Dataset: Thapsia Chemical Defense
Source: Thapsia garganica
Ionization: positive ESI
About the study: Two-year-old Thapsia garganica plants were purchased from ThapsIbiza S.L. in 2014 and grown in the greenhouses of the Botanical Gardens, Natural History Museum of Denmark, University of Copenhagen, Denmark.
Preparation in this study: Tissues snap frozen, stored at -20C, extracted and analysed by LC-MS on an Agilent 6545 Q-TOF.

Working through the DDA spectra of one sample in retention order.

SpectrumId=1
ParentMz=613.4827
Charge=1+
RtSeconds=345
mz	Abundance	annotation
55.0532	26	C4H7+
69.0685	20	C5H9+
81.0692	100	C6H9+
91.0544	35	C7H7+
93.0683	30
95.0848	83	C7H11+
105.0705	29	C8H9+
107.0848	22	C8H11+
109.1006	63	C8H13+
121.1005	28	C9H13+
123.1158	20	C9H15+
135.1160	58	C10H15+
145.1007	23	C11H13+
147.1172	33	C11H15+
149.1322	23	C11H17+
159.1158	59	C12H15+
173.1313	25	C13H17+
189.1614	20
ID: Composition C39H65O5+; not identified further. Class: Glycerolipids.

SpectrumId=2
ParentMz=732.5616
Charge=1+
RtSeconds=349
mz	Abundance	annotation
56.0483	11	C3H6N+
60.0435	63	C2H6NO+
67.0533	19	C5H7+
83.0848	25	C6H11+
88.0739	12
89.0592	11
113.0594	13	C6H9O2+
130.0480	11
245.2245	18	C18H29+
250.2519	13	C17H32N+
262.2527	100	C18H32N+
272.2575	24	C16H34NO2+
280.2631	76	C18H34NO+
298.2745	39	C18H36NO2+
367.1609	13
552.4959	75	C34H66NO4+
570.5057	11	C34H68NO5+
723.9540	13
ID: C40H78NO10+; most likely C40H77NO10 as [M+H]+. No structure assigned.

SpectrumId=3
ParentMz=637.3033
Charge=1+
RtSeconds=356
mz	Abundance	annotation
459.2172	4
485.2319	5
486.2032	5
487.2135	3
503.2419	9
517.2584	8
535.2668	12	C33H35N4O3+
545.2536	100	C34H33N4O3+ (loss of C3H8O3)
545.3698	3
546.2571	8
563.2651	13	C34H35N4O4+ (loss of C3H6O2)
564.2668	4
573.2479	32	C35H33N4O4+ (loss of C2H8O2)
574.2510	4
577.2808	4
605.2744	13	C36H37N4O5+ (loss of CH4O)
ID: C37H41N4O6+; most likely C37H40N4O6 as [M+H]+. No structure assigned.
Ranked candidates for C37H40N4O6 [M+H]+: C=Cc1c(C)c2cc3nc(c(CC(=O)OC)c4nc(cc5[nH]c(cc1[nH]2)c(C)c5CC)C(C)=C4C(=O)OC)C(=CCC(=O)OC)C3C 26%; C=Cc1c(C)c2cc3nc(c(CCC(=O)OC)c4nc(cc5[nH]c(cc1[nH]2)c(C)c5CC)C(C)=C4C(=O)OC)C(CCC(=O)O)=C3C 3%; none of these 71%

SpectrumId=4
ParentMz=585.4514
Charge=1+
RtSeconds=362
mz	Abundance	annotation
67.0536	3	C5H7+
81.0699	5	C6H9+
95.0843	3	C7H11+
105.0702	3	C8H9+
109.1012	4	C8H13+
123.1170	5	C9H15+
147.1163	5	C11H15+
163.1468	3	C12H19+
185.1327	3	C14H17+
231.1745	5	C16H23O+
307.2271	8	C19H31O3+
309.2422	5	C19H33O3+
333.2426	4	C21H33O3+
335.2576	11	C21H35O3+
337.2745	6	C21H37O3+
493.4039	4	C34H53O2+ (loss of C3H8O3)
567.4415	18	C37H59O4+ (loss of H2O)
585.4532	100	precursor
ID: Composition C37H61O5+; not identified further. Class: Glycerolipids.

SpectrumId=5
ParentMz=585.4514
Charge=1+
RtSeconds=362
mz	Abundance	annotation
55.0536	55	C4H7+
67.0536	72	C5H7+
79.0537	73	C6H7+
81.0697	100	C6H9+
83.0853	43	C6H11+
93.0698	78	C7H9+
95.0847	72	C7H11+
105.0698	56	C8H9+
107.0847	30	C8H11+
109.1007	34	C8H13+
119.0857	40	C9H11+
121.1013	73	C9H13+
123.1171	43	C9H15+
135.1166	38	C10H15+
145.1008	28	C11H13+
147.1157	26	C11H15+
161.1318	25	C12H17+
173.1312	25	C13H17+
ID: Composition C37H61O5+; not identified further.

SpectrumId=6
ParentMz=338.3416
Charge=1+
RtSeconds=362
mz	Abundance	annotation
41.0381	28	C3H5+
43.0537	84	C3H7+
55.0174	6	C3H3O+
55.0536	100	C4H7+
57.0697	75	C4H9+
67.0531	16	C5H7+
69.0692	64	C5H9+
72.0432	11	C3H6NO+
81.0680	18
83.0505	11
83.0847	31	C6H11+
84.0867	6
93.0688	5	C7H9+
95.0841	8	C7H11+
97.0646	9	C6H9O+
97.1002	7	C7H13+
107.0853	9	C8H11+
135.1158	5	C10H15+
ID: Composition C22H44NO+; not identified further.

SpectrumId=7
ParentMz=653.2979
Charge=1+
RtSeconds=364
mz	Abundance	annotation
465.2300	17
480.2532	8	C32H34NO3+
492.2185	4
503.2462	18
535.2721	22	C33H35N4O3+
551.2671	10	C33H35N4O4+
561.2512	5	C34H33N4O4+ (loss of C3H8O3)
579.2622	100	C34H35N4O5+ (loss of C3H6O2)
580.2648	9
593.2780	4	C35H37N4O5+ (loss of C2H4O2)
594.2856	4
621.2725	3
653.2990	5	precursor
ID: C37H41N4O7+; most likely C37H40N4O7 as [M+H]+. No structure assigned. Class: Tetrapyrroles and derivatives.
Ranked candidates for C37H40N4O7 [M+H]+: C=Cc1c(C)c2cc3nc(c4c5nc(cc6[nH]c(cc1[nH]2)c(C)c6CC)C(C)=C5C(=O)OC4(OC)C(=O)OC)C(CCC(=O)OC)C3C 26%; C=Cc1c2[nH]c(c1C)C=C1N=C(C(=C(O)C(=O)OC)C3=NC(=CC4=NC(=C2)C(C)=C4CC)C(C)=C3C(=O)OC)C(CCC(=O)OC)C1C 24%; CCC1=C(C=O)c2cc3[nH]c(cc4nc(c5c6[nH]c(cc1n2)c(C)c6C(=O)C5(OC)C(=O)OC)C(CCC(=O)OC)C4C)c(C)c3CC (in silico) 3%; none of these 47%

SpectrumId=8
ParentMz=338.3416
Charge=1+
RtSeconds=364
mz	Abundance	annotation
43.0533	26	C3H7+
55.0534	41	C4H7+
57.0695	76	C4H9+
69.0695	75	C5H9+
71.0851	51	C5H11+
81.0690	43	C6H9+
83.0852	100	C6H11+
85.1005	24	C6H13+
95.0850	59	C7H11+
97.1011	75	C7H13+
107.0850	26	C8H11+
109.1007	22	C8H13+
111.1160	33	C8H15+
114.0914	31	C6H12NO+
135.1170	34	C10H15+
149.1322	26	C11H17+
303.3061	29
338.3421	35	precursor
ID: Composition C22H44NO+; not identified further.

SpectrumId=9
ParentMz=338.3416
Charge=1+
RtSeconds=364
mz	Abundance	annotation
41.0380	25	C3H5+
43.0537	76	C3H7+
44.0121	9	CH2NO+
55.0538	100	C4H7+
57.0696	95	C4H9+
67.0539	25	C5H7+
69.0697	69	C5H9+
71.0846	12	C5H11+
72.0434	7	C3H6NO+
81.0695	27	C6H9+
83.0493	9	C5H7O+
83.0851	37	C6H11+
86.0589	6	C4H8NO+
93.0692	21	C7H9+
95.0856	21	C7H11+
97.0639	11	C6H9O+
107.0851	15	C8H11+
109.1003	11	C8H13+
ID: Composition C22H44NO+; not identified further. Class: Fatty Acyls.

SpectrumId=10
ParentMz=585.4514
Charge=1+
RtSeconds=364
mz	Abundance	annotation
67.0537	62	C5H7+
79.0543	29	C6H7+
81.0689	100	C6H9+
93.0694	55	C7H9+
95.0855	40	C7H11+
105.0694	46	C8H9+
107.0849	20	C8H11+
109.1005	31	C8H13+
119.0856	39	C9H11+
121.1009	43	C9H13+
135.1168	37	C10H15+
145.1012	28	C11H13+
159.1165	34	C12H15+
161.1326	33	C12H17+
171.1161	30	C13H15+
173.1327	31	C13H17+
175.1487	27	C13H19+
199.1477	21	C15H19+
ID: Composition C37H61O5+; not identified further.

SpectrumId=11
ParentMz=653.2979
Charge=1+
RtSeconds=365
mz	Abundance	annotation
465.2295	12
480.2537	4	C32H34NO3+
492.2174	7	C32H30NO4+
503.2450	14
523.2698	3
535.2717	16	C33H35N4O3+
551.2674	16	C33H35N4O4+
561.2510	4	C34H33N4O4+ (loss of C3H8O3)
579.2620	100	C34H35N4O5+ (loss of C3H6O2)
580.2645	6
589.2477	4
653.2983	7	precursor
ID: C37H41N4O7+; most likely C37H40N4O7 as [M+H]+. No structure assigned. Class: Tetrapyrroles and derivatives.
Ranked candidates for C37H40N4O7 [M+H]+: C=Cc1c(C)c2cc3nc(c4c5nc(cc6[nH]c(cc1[nH]2)c(C)c6CC)C(C)=C5C(=O)OC4(OC)C(=O)OC)C(CCC(=O)OC)C3C 25%; C=Cc1c2[nH]c(c1C)C=C1N=C(C(=C(O)C(=O)OC)C3=NC(=CC4=NC(=C2)C(C)=C4CC)C(C)=C3C(=O)OC)C(CCC(=O)OC)C1C 24%; CCC1=C(C=O)c2cc3[nH]c(cc4nc(c5c6[nH]c(cc1n2)c(C)c6C(=O)C5(OC)C(=O)OC)C(CCC(=O)OC)C4C)c(C)c3CC (in silico) 3%; none of these 48%

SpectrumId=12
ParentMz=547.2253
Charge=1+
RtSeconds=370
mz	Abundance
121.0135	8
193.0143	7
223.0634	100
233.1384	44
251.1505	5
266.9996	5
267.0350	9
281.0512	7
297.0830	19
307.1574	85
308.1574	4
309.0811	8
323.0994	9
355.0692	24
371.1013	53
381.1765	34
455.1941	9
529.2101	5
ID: No annotation.

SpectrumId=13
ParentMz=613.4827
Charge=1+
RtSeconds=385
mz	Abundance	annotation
55.0538	20	C4H7+
67.0535	26	C5H7+
69.0691	14	C5H9+
79.0546	16	C6H7+
81.0695	100	C6H9+
95.0851	37	C7H11+
107.0847	40	C8H11+
109.1013	18	C8H13+
119.0854	18	C9H11+
121.1018	23	C9H13+
123.1173	19	C9H15+
133.1007	34	C10H13+
137.1314	13	C10H17+
145.1019	22	C11H13+
147.1168	23	C11H15+
175.1484	14	C13H19+
259.2071	22
539.4460	12	C36H59O3+ (loss of C3H6O2)
ID: Composition C39H65O5+; not identified further.

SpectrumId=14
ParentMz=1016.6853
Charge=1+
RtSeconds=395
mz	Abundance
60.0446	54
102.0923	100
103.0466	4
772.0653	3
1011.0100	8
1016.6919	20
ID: No confident match or formula.

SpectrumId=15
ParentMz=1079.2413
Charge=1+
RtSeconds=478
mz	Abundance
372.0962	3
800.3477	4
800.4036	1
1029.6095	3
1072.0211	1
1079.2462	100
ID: No annotation.

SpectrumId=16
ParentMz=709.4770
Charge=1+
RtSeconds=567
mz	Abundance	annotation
55.0542	4
57.0708	12	C4H9+
59.0488	7	C3H7O+
71.0847	11	C5H11+
97.1007	9	C7H13+
102.0915	11
109.0983	7
121.0872	4
134.9820	100	CH5NaO4P+
135.0435	3
187.9163	3
235.1648	11	C13H24NaO2+
239.2351	5	C16H31O+
453.2377	6	C22H39NaO6P+
575.5013	8
597.4843	4
615.4963	8	C37H68NaO5+ (loss of CH3O3P)
ID: C38H71NaO8P+; most likely C38H71O8P as [M+Na]+. No structure assigned. Class: Glycerophospholipids.
Ranked candidates for C38H71O8P [M+Na]+: CCCCCC=CCC=CCCCCCCCC(=O)OC(COC(=O)CCCCCCCCCCCCCCC)COP(=O)(O)OC 30%; CCCCCCC=CCC=CCCCCCCCC(=O)OC(COC(=O)CCCCCCCCCCCCCC)COP(=O)(O)OC 8%; CCCCC=CCC=CCCCCCCCC(=O)OC(COC(=O)CCCCCCCCCCCCCCCC)COP(=O)(O)OC 4%; CCCCCC=CCC=CCCCCCCCCCC(=O)OC(COC(=O)CCCCCCCCCCCCC)COP(=O)(O)OC 4%; CCCCCC=CCC=CCCCCCCCC(=O)OCC(COP(=O)(O)OC)OC(=O)CCCCCCCCCCCCCCC (in silico) 3%; none of these 51%

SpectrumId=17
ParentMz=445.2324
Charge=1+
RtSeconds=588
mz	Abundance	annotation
57.0331	3
57.0696	9	C4H9+
79.0526	4
97.1008	16	C7H13+
134.9815	100	CH5NaO4P+
135.0421	3
311.2574	43	C19H35O3+
333.2313	5
352.2509	4
427.2234	6	C20H37NaO6P+ (loss of H2O)
445.2323	90	precursor
ID: C20H39NaO7P+; most likely C20H39O7P as [M+Na]+. No structure assigned. Class: Glycerophospholipids.
Ranked candidates for C20H39O7P [M+Na]+: CCCCCCC=CCCCCCCCC(=O)OCC(O)COP(=O)(O)OC (in silico) 21%; none of these 79%

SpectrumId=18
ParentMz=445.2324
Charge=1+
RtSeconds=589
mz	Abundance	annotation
57.0691	2
69.0677	2
71.0850	9	C5H11+
83.0853	34	C6H11+
97.1010	4	C7H13+
134.9817	65	CH5NaO4P+
135.1172	2
135.8294	2
311.2573	29	C19H35O3+
312.2631	5
333.1703	3
351.2479	8	C19H36NaO4+ (loss of CH3O3P)
363.1855	2
413.2024	9	C19H35NaO6P+ (loss of CH4O)
427.2228	5	C20H37NaO6P+ (loss of H2O)
445.2336	100	precursor
ID: C20H39NaO7P+; most likely C20H39O7P as [M+Na]+. No structure assigned. Class: Glycerophospholipids.
Ranked candidates for C20H39O7P [M+Na]+: CCCCCCC=CCCCCCCCC(=O)OCC(O)COP(=O)(O)OC (in silico) 21%; none of these 79%

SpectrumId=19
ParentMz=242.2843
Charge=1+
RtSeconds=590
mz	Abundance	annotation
41.0375	43	C3H5+
43.0543	100	C3H7+
57.0695	45	C4H9+
67.0528	6
120.8979	7
138.9554	6
151.9129	4
ID: Composition C16H36N+; not identified further. Class: Organonitrogen compounds.

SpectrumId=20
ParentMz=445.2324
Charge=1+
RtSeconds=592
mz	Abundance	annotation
55.0513	2
69.0694	14	C5H9+
71.0841	12
93.0677	4
97.0992	15
112.9998	8
134.9810	63	CH5NaO4P+
247.0628	3
291.0097	7
311.2552	7
313.7796	4
322.7933	12
333.2394	3	C19H34NaO3+
351.2508	32	C19H36NaO4+ (loss of CH3O3P)
366.9469	3
413.2013	6
427.2188	5	C20H37NaO6P+ (loss of H2O)
445.2308	100	precursor
ID: C20H39NaO7P+; most likely C20H39O7P as [M+Na]+. No structure assigned. Class: Glycerophospholipids.
Ranked candidates for C20H39O7P [M+Na]+: CCCCCCC=CCCCCCCCC(=O)OCC(O)COP(=O)(O)OC (in silico) 21%; none of these 79%

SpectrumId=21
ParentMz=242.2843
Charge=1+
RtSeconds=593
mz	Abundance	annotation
43.0537	100	C3H7+
57.0694	42	C4H9+
71.0855	23	C5H11+
85.1004	17	C6H13+
114.9556	9
154.9015	9
164.0715	6
169.9261	7
242.2837	16	precursor
ID: Composition C16H36N+; not identified further. Class: Organonitrogen compounds.
